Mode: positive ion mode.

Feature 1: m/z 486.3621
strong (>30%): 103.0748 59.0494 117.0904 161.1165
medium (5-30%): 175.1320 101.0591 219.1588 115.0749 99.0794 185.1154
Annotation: Ion C23H52NO9+, likely [M+NH4]+ of C23H48O9; structure open. Class: Organooxygen compounds. It comes off at 6.6 min.
Possible structures for C23H48O9 [M+NH4]+ (probability): CC(O)COC(C)COC(C)COC(C)COC(C)COC(C)COC(C)COCCO (in silico) 9%; CC(CO)OCC(C)OCC(C)OCC(C)OCC(C)OCC(C)OCC(C)OCCO (in silico) 3%; other 88%
Annotated peaks: 219.1588 = C11H23O4+; 175.1320 = C9H19O3+; 161.1165 = C8H17O3+; 117.0904 = C6H13O2+; 115.0749 = C6H11O2+; 103.0748 = C5H11O2+; 101.0591 = C5H9O2+; 99.0794 = C6H11O+; 59.0494 = C3H7O+

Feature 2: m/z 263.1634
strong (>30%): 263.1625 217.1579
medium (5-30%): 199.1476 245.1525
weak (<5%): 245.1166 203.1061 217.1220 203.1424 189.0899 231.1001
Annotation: The ion is C16H23O3+. It comes off at 6.6 min.
Annotated peaks: 263.1625 = C16H23O3+ precursor; 245.1525 = C16H21O2+ (loss of H2O); 217.1579 = C15H21O+ (loss of CH2O2); 217.1220 = C14H17O2+ (loss of C2H6O); 203.1424 = C14H19O+ (loss of C2H4O2); 203.1061 = C13H15O2+ (loss of C3H8O); 199.1476 = C15H19+ (loss of CH2O2 + H2O)

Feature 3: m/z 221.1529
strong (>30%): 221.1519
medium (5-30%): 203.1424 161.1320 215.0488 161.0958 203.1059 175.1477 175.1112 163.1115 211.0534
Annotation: The ion is C14H21O2+. It comes off at 6.6 min.
Annotated peaks: 221.1519 = C14H21O2+ precursor; 203.1424 = C14H19O+ (loss of H2O); 175.1477 = C13H19+ (loss of CH2O2); 175.1112 = C12H15O+ (loss of C2H6O); 163.1115 = C11H15O+ (loss of C3H6O); 161.1320 = C12H17+ (loss of C2H4O2); 161.0958 = C11H13O+ (loss of C3H8O)

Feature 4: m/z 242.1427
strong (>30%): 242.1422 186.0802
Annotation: C10H19N5S, seen as [M+H]+; assigned to Terbutryn, CCNc1nc(NC(C)(C)C)nc(SC)n1. Class: Triazines. It comes off at 6.6 min.
Possible structures for C10H19N5S [M+H]+ (probability): Terbutryn, CCNc1nc(NC(C)(C)C)nc(SC)n1 94%; other 6%
Annotated peaks: 242.1422 = C10H20N5S+ precursor; 186.0802 = C6H12N5S+ (*Nc1nc(NCC)nc(SC)n1)

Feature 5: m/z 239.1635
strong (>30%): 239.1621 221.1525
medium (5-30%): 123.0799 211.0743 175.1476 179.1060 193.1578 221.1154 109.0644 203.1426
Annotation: The ion is C14H23O3+. It comes off at 6.7 min.
Annotated peaks: 239.1621 = C14H23O3+ precursor; 221.1525 = C14H21O2+ (loss of H2O); 203.1426 = C14H19O+ (loss of 2 H2O); 193.1578 = C13H21O+ (loss of CH2O2); 179.1060 = C11H15O2+ (loss of C3H8O); 175.1476 = C13H19+ (loss of CH2O2 + H2O); 123.0799 = C8H11O+; 109.0644 = C7H9O+

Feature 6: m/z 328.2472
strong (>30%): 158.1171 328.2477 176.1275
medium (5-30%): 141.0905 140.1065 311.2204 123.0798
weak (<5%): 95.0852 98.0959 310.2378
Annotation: [M+H]+ of C18H33NO4; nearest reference CC(C)CC1NC(=O)CCCCCCCC(C)OC(=O)CC1O, or a close isomer. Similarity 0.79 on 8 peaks. It comes off at 6.7 min.
Annotated peaks: 328.2477 = C18H34NO4+ precursor; 176.1275 = C8H18NO3+; 158.1171 = C8H16NO2+; 140.1065 = C8H14NO+; 123.0798 = C8H11O+

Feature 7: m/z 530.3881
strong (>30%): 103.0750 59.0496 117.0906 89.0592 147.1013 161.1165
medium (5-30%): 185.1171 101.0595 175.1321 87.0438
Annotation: Ion C25H56NO10+, likely [M+NH4]+ of C25H52O10; structure open. Class: Organooxygen compounds. It comes off at 6.7 min.
Possible structures for C25H52O10 [M+NH4]+ (probability): CC(CO)OCC(C)OCC(C)OCC(C)OCC(C)OCC(C)OCC(C)OCCOCCO (in silico) 13%; other 87%
Annotated peaks: 185.1171 = C10H17O3+; 175.1321 = C9H19O3+; 161.1165 = C8H17O3+; 147.1013 = C7H15O3+; 117.0906 = C6H13O2+; 103.0750 = C5H11O2+; 101.0595 = C5H9O2+; 89.0592 = C4H9O2+; 87.0438 = C4H7O2+; 59.0496 = C3H7O+

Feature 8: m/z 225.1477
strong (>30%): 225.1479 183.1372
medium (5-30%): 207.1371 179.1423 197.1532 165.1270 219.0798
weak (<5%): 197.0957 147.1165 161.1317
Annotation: The ion is C13H21O3+. It comes off at 6.7 min.
Annotated peaks: 225.1479 = C13H21O3+ precursor; 207.1371 = C13H19O2+ (loss of H2O); 197.1532 = C12H21O2+ (loss of CO); 183.1372 = C11H19O2+ (loss of C2H2O); 179.1423 = C12H19O+ (loss of CH2O2); 165.1270 = C11H17O+ (loss of C2H4O2); 161.1317 = C12H17+ (loss of CH2O2 + H2O); 147.1165 = C11H15+ (loss of C2H6O3)

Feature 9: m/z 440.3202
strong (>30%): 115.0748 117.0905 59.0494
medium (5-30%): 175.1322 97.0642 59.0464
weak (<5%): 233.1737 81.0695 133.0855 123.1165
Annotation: Ion C21H46NO8+, likely [M+NH4]+ of C21H42O8; structure open. Class: Organooxygen compounds. It comes off at 6.7 min.
Possible structures for C21H42O8 [M+NH4]+ (probability): CC(O)COC(C)COC(C)COC(C)COC(C)COC(C)COCC1CO1 (in silico) 13%; other 87%
Annotated peaks: 233.1737 = C12H25O4+; 175.1322 = C9H19O3+; 117.0905 = C6H13O2+; 115.0748 = C6H11O2+; 97.0642 = C6H9O+; 81.0695 = C6H9+; 59.0494 = C3H7O+

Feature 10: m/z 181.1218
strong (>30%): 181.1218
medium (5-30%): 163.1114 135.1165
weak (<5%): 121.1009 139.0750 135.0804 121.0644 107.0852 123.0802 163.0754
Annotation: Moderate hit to Dihydroactinidiolide, CC1(C)CCCC2(C)OC(=O)C=C12; C11H16O2 as [M+H]+. The formula is firmer than the structure. Compound class: Organoheterocyclic compounds > Benzofurans. It comes off at 6.8 min.
Annotated peaks: 181.1218 = C11H17O2+ precursor; 163.1114 = C11H15O+ (loss of H2O); 139.0750 = C8H11O2+ (loss of C3H6); 135.1165 = C10H15+ (loss of CH2O2); 123.0802 = C8H11O+ (loss of C3H6O); 121.1009 = C9H13+ (loss of C2H4O2); 107.0852 = C8H11+ (loss of C3H6O2)

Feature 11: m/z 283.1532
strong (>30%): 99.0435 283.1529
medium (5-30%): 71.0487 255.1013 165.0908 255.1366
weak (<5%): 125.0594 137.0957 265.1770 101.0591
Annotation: The ion is C15H23O5+. It comes off at 6.9 min.
Possible structures for C15H22O5 [M+H]+ (probability): artemisinin, CC1CCC2C(C)C(=O)OC3OC4(C)CCC1C32OO4 8%; 2,5,8,11,14-Pentadecanepentone, CC(=O)CCC(=O)CCC(=O)CCC(=O)CCC(C)=O 5%; other 87%
Annotated peaks: 283.1529 = C15H23O5+ precursor; 165.0908 = C10H13O2+; 137.0957 = C9H13O+; 125.0594 = C7H9O2+; 101.0591 = C5H9O2+; 99.0435 = C5H7O2+; 71.0487 = C4H7O+

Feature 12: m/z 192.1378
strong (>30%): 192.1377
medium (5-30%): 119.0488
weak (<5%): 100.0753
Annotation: The ion is C12H18NO+. Class: Benzene and substituted derivatives. It comes off at 6.9 min.
Annotated peaks: 192.1377 = C12H18NO+ precursor; 119.0488 = C8H7O+ (loss of C4H11N); 100.0753 = C5H10NO+ (loss of C7H8)

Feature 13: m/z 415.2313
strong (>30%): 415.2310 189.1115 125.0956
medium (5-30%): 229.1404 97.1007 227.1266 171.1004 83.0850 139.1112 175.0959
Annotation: The ion is C21H35O8+. It comes off at 6.9 min.
Annotated peaks: 415.2310 = C21H35O8+ precursor; 227.1266 = C12H19O4+; 189.1115 = C9H17O4+; 175.0959 = C8H15O4+; 171.1004 = C9H15O3+; 139.1112 = C9H15O+; 125.0956 = C8H13O+; 97.1007 = C7H13+; 83.0850 = C6H11+

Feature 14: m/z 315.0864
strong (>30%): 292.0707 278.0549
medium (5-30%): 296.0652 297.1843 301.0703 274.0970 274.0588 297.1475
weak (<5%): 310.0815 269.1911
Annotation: Not annotated. It comes off at 6.9 min.

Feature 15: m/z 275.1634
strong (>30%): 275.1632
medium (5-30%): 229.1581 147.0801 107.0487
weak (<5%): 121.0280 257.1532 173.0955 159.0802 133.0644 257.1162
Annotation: The ion is C17H23O3+. It comes off at 7.0 min.
Annotated peaks: 275.1632 = C17H23O3+ precursor; 257.1532 = C17H21O2+ (loss of H2O); 229.1581 = C16H21O+ (loss of CH2O2); 173.0955 = C12H13O+; 159.0802 = C11H11O+; 147.0801 = C10H11O+; 133.0644 = C9H9O+; 121.0280 = C7H5O2+; 107.0487 = C7H7O+

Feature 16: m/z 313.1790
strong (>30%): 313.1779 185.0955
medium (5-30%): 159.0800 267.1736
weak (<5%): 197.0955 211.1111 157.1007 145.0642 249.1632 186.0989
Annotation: The ion is C20H25O3+. Class: Prenol lipids. It comes off at 7.0 min.
Annotated peaks: 313.1779 = C20H25O3+ precursor; 267.1736 = C19H23O+ (loss of CH2O2); 211.1111 = C15H15O+; 197.0955 = C14H13O+; 185.0955 = C13H13O+; 159.0800 = C11H11O+

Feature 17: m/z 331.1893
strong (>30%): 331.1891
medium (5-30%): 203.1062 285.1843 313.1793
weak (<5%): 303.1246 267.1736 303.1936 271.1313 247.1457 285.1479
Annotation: Ion C20H27O4+, likely [M+H]+ of C20H26O4; structure open. It comes off at 7.0 min.
Annotated peaks: 331.1891 = C20H27O4+ precursor; 313.1793 = C20H25O3+ (loss of H2O); 303.1936 = C19H27O3+ (loss of CO); 285.1843 = C19H25O2+ (loss of CH2O2); 285.1479 = C18H21O3+ (loss of C2H6O); 271.1313 = C17H19O3+ (loss of C3H8O); 267.1736 = C19H23O+ (loss of CH2O2 + H2O); 203.1062 = C13H15O2+

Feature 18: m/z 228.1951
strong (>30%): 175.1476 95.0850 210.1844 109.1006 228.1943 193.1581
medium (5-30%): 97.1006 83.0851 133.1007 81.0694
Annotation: The ion is C13H26NO2+. Class: Fatty Acyls. It comes off at 7.1 min.
Annotated peaks: 228.1943 = C13H26NO2+ precursor; 210.1844 = C13H24NO+ (loss of H2O); 193.1581 = C13H21O+ (loss of H2O + NH3); 175.1476 = C13H19+ (loss of 2 H2O + NH3); 133.1007 = C10H13+ (loss of C3H13NO2); 109.1006 = C8H13+; 97.1006 = C7H13+; 95.0850 = C7H11+; 83.0851 = C6H11+; 81.0694 = C6H9+

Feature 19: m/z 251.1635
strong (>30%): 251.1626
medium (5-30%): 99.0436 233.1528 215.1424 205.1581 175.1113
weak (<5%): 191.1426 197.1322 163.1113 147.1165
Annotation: Ion C15H23O3+, likely [M+H]+ of C15H22O3; structure open. It comes off at 7.1 min.
Annotated peaks: 251.1626 = C15H23O3+ precursor; 233.1528 = C15H21O2+ (loss of H2O); 215.1424 = C15H19O+ (loss of 2 H2O); 205.1581 = C14H21O+ (loss of CH2O2); 197.1322 = C15H17+ (loss of 3 H2O); 191.1426 = C13H19O+ (loss of C2H4O2); 175.1113 = C12H15O+ (loss of C3H8O2); 163.1113 = C11H15O+ (loss of C4H8O2); 147.1165 = C11H15+; 99.0436 = C5H7O2+

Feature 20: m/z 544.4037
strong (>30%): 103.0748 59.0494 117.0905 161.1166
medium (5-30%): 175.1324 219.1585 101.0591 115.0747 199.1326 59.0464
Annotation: Ion C26H58NO10+, likely [M+NH4]+ of C26H54O10; structure open. Class: Organooxygen compounds. It comes off at 7.3 min.
Annotated peaks: 219.1585 = C11H23O4+; 199.1326 = C11H19O3+; 175.1324 = C9H19O3+; 161.1166 = C8H17O3+; 117.0905 = C6H13O2+; 115.0747 = C6H11O2+; 103.0748 = C5H11O2+; 101.0591 = C5H9O2+; 59.0494 = C3H7O+

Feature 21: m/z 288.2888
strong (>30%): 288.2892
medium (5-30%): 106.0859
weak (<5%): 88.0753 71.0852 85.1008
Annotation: The ion is C17H38NO2+. It comes off at 7.4 min.
Annotated peaks: 288.2892 = C17H38NO2+ precursor; 85.1008 = C6H13+; 71.0852 = C5H11+

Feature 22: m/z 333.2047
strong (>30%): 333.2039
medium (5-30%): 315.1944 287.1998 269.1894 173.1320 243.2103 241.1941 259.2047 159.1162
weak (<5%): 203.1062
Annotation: Ion C20H29O4+, likely [M+H]+ of C20H28O4; structure open. It comes off at 7.5 min.
Annotated peaks: 333.2039 = C20H29O4+ precursor; 315.1944 = C20H27O3+ (loss of H2O); 287.1998 = C19H27O2+ (loss of CH2O2); 269.1894 = C19H25O+ (loss of CH2O2 + H2O); 259.2047 = C18H27O+ (loss of C2H2O3); 243.2103 = C18H27+ (loss of C2H2O4); 241.1941 = C18H25+ (loss of C2H4O4); 203.1062 = C13H15O2+; 173.1320 = C13H17+; 159.1162 = C12H15+

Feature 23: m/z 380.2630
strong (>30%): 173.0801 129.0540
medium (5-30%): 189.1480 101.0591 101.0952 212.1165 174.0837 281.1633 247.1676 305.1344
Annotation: Ion C18H38NO7+, likely [M+NH4]+ of C18H34O7; structure open. It comes off at 7.7 min.
Possible structures for C18H34O7 [M+NH4]+ (probability): 6-[2-[2-(2-hexoxyethoxy)ethoxy]ethoxy]-6-oxohexanoic acid, CCCCCCOCCOCCOCCOC(=O)CCCCC(=O)O 10%; 6-[1-(1,1-dibutoxyethoxy)ethoxy]-6-oxohexanoic acid, CCCCOC(C)(OCCCC)OC(C)OC(=O)CCCCC(=O)O 3%; other 87%
Annotated peaks: 247.1676 = C16H23O2+; 189.1480 = C10H21O3+; 173.0801 = C8H13O4+; 129.0540 = C6H9O3+; 101.0952 = C6H13O+; 101.0591 = C5H9O2+

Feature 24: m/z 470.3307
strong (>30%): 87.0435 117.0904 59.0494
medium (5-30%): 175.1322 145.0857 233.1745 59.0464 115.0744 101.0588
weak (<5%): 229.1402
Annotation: Ion C22H48NO9+, likely [M+NH4]+ of C22H44O9; structure open. It comes off at 7.8 min.
Annotated peaks: 233.1745 = C12H25O4+; 175.1322 = C9H19O3+; 145.0857 = C7H13O3+; 117.0904 = C6H13O2+; 115.0744 = C6H11O2+; 101.0588 = C5H9O2+; 87.0435 = C4H7O2+; 59.0494 = C3H7O+

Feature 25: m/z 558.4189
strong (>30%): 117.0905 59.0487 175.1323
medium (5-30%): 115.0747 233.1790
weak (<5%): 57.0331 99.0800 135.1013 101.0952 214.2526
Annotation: C27H56O10, seen as [M+NH4]+; assigned to PPG (9), CC(O)COC(C)COC(C)COC(C)COC(C)COC(C)COC(C)COC(C)COC(C)CO. Class: Organooxygen compounds. It comes off at 7.8 min.
Possible structures for C27H56O10 [M+NH4]+ (probability): PPG (9), CC(O)COC(C)COC(C)COC(C)COC(C)COC(C)COC(C)COC(C)COC(C)CO 95%; other 5%
Annotated peaks: 175.1323 = C9H19O3+; 135.1013 = C6H15O3+; 117.0905 = C6H13O2+; 115.0747 = C6H11O2+; 99.0800 = C6H11O+; 59.0487 = C3H7O+; 57.0331 = C3H5O+

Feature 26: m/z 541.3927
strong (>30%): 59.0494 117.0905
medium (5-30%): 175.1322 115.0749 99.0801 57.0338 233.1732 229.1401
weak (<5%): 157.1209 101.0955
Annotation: Formula C27H56O10, ion [M+H]+. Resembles PPG (9) (CC(O)COC(C)COC(C)COC(C)COC(C)COC(C)COC(C)COC(C)COC(C)CO) but not peak for peak; possibly an isomer. Compound class: Organic oxygen compounds / Organooxygen compounds. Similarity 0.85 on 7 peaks. It comes off at 7.9 min.
Annotated peaks: 233.1732 = C12H25O4+; 175.1322 = C9H19O3+; 117.0905 = C6H13O2+; 115.0749 = C6H11O2+; 101.0955 = C6H13O+; 99.0801 = C6H11O+; 59.0494 = C3H7O+; 57.0338 = C3H5O+

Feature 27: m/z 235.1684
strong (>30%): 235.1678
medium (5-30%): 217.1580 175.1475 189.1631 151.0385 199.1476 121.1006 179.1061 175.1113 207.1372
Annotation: Ion C15H23O2+, likely [M+H]+ of C15H22O2; structure open. It comes off at 7.9 min.
Annotated peaks: 235.1678 = C15H23O2+ precursor; 217.1580 = C15H21O+ (loss of H2O); 207.1372 = C13H19O2+ (loss of C2H4); 199.1476 = C15H19+ (loss of 2 H2O); 189.1631 = C14H21+ (loss of CH2O2); 179.1061 = C11H15O2+ (loss of C4H8); 175.1475 = C13H19+ (loss of C2H4O2); 175.1113 = C12H15O+ (loss of C3H8O); 121.1006 = C9H13+

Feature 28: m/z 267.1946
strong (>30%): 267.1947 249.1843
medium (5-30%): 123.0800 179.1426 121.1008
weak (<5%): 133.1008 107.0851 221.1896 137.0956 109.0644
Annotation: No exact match. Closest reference: FA 18:2;O ([M+H]+ 297.2424), shifted by -30.0470 (-C2H6). 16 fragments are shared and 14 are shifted. Ion C16H27O3+, neutral C16H26O3. The formula is firmer than the structure. It comes off at 8.0 min.
Annotated peaks: 267.1947 = C16H27O3+ precursor; 249.1843 = C16H25O2+ (loss of H2O); 221.1896 = C15H25O+ (loss of CH2O2); 179.1426 = C12H19O+ (loss of C4H8O2); 137.0956 = C9H13O+; 133.1008 = C10H13+; 123.0800 = C8H11O+; 121.1008 = C9H13+; 109.0644 = C7H9O+; 107.0851 = C8H11+

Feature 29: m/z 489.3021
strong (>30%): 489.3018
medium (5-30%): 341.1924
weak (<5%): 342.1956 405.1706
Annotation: Ion C23H46NaO9+, likely [M+Na]+ of C23H46O9; structure open. This ion alone may not settle the call. It comes off at 8.0 min.
Annotated peaks: 489.3018 = C23H46NaO9+ precursor; 341.1924 = C16H30NaO6+

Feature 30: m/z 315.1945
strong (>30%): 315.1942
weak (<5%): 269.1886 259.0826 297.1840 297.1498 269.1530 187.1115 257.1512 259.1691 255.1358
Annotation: The ion is C20H27O3+. It comes off at 8.0 min.
Annotated peaks: 315.1942 = C20H27O3+ precursor; 297.1840 = C20H25O2+ (loss of H2O); 269.1886 = C19H25O+ (loss of CH2O2); 269.1530 = C18H21O2+ (loss of C2H6O); 259.1691 = C17H23O2+ (loss of C3H4O); 187.1115 = C13H15O+

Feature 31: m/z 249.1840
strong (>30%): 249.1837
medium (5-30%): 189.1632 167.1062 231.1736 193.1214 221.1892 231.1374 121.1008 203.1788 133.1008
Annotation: The ion is C16H25O2+. It comes off at 8.1 min.
Annotated peaks: 249.1837 = C16H25O2+ precursor; 231.1736 = C16H23O+ (loss of H2O); 221.1892 = C15H25O+ (loss of CO); 203.1788 = C15H23+ (loss of CH2O2); 193.1214 = C12H17O2+ (loss of C4H8); 189.1632 = C14H21+ (loss of C2H4O2); 167.1062 = C10H15O2+ (loss of C6H10); 133.1008 = C10H13+; 121.1008 = C9H13+

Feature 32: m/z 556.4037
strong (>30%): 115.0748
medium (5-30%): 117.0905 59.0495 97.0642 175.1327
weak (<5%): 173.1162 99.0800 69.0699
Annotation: Ion C27H58NO10+, likely [M+NH4]+ of C27H54O10; structure open. It comes off at 8.1 min.
Annotated peaks: 175.1327 = C9H19O3+; 117.0905 = C6H13O2+; 115.0748 = C6H11O2+; 97.0642 = C6H9O+; 59.0495 = C3H7O+

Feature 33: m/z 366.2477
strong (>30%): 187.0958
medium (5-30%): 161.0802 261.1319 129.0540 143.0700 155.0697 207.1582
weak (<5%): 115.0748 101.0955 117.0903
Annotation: Ion C17H36NO7+, likely [M+NH4]+ of C17H32O7; structure open. It comes off at 8.2 min.
Possible structures for C17H32O7 [M+NH4]+ (probability): CCCCOCCOCCOCCOC(=O)CCCCC(=O)OC (in silico) 15%; other 85%
Annotated peaks: 207.1582 = C10H23O4+; 187.0958 = C9H15O4+; 161.0802 = C7H13O4+; 155.0697 = C8H11O3+; 143.0700 = C7H11O3+; 129.0540 = C6H9O3+; 115.0748 = C6H11O2+; 101.0955 = C6H13O+

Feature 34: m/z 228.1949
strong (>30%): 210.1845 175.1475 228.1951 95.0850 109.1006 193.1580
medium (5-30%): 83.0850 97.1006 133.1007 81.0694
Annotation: The ion is C13H26NO2+. Class: Fatty Acyls. It comes off at 8.2 min.
Annotated peaks: 228.1951 = C13H26NO2+ precursor; 210.1845 = C13H24NO+ (loss of H2O); 193.1580 = C13H21O+ (loss of H2O + NH3); 175.1475 = C13H19+ (loss of 2 H2O + NH3); 133.1007 = C10H13+ (loss of C3H13NO2); 109.1006 = C8H13+; 97.1006 = C7H13+; 95.0850 = C7H11+; 83.0850 = C6H11+; 81.0694 = C6H9+

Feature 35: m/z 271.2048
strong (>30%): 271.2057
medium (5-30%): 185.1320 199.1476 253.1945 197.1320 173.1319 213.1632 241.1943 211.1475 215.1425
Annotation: The ion is C19H27O+. It comes off at 8.2 min.
Annotated peaks: 271.2057 = C19H27O+ precursor; 253.1945 = C19H25+ (loss of H2O); 241.1943 = C18H25+ (loss of CH2O); 215.1425 = C15H19O+ (loss of C4H8); 213.1632 = C16H21+ (loss of C3H6O); 211.1475 = C16H19+ (loss of C3H8O); 199.1476 = C15H19+ (loss of C4H8O); 197.1320 = C15H17+ (loss of C4H10O); 185.1320 = C14H17+ (loss of C5H10O); 173.1319 = C13H17+ (loss of C6H10O)

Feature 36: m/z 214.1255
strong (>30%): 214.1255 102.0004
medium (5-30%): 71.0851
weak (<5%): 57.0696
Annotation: C11H19NOS, seen as [M+H]+; assigned to Octhilinone, CCCCCCCCn1sccc1=O. It comes off at 8.2 min.
Possible structures for C11H19NOS [M+H]+ (probability): Octhilinone, CCCCCCCCn1sccc1=O 97%; other 3%
Annotated peaks: 214.1255 = C11H20NOS+ precursor; 102.0004 = C3H4NOS+; 71.0851 = C5H11+ (*CCCCC)

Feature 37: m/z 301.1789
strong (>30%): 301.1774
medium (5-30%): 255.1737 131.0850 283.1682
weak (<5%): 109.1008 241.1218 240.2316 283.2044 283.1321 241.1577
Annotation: The ion is C19H25O3+. It comes off at 8.4 min.
Annotated peaks: 301.1774 = C19H25O3+ precursor; 283.1682 = C19H23O2+ (loss of H2O); 255.1737 = C18H23O+ (loss of CH2O2); 241.1577 = C17H21O+ (loss of C2H4O2); 241.1218 = C16H17O2+ (loss of C3H8O); 131.0850 = C10H11+; 109.1008 = C8H13+

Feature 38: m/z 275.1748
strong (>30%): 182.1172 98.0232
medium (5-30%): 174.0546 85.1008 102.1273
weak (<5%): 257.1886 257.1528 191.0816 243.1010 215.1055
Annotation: Ion C16H23N2O2+, likely [M+H]+ of C16H22N2O2; structure open. Class: Benzene and substituted derivatives. It comes off at 8.5 min.
Annotated peaks: 182.1172 = C10H16NO2+ (loss of C6H7N); 174.0546 = C10H8NO2+; 102.1273 = C6H16N+; 98.0232 = C4H4NO2+; 85.1008 = C6H13+

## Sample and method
Source given for the study: environmental samples
MS platform: LTQ Orbitrap Elite
Site: Imperial Beach
Setting: coastal air
Material: aerosol
Latitude and longitude as deposited: 32.58 N, 117.13 W
Method: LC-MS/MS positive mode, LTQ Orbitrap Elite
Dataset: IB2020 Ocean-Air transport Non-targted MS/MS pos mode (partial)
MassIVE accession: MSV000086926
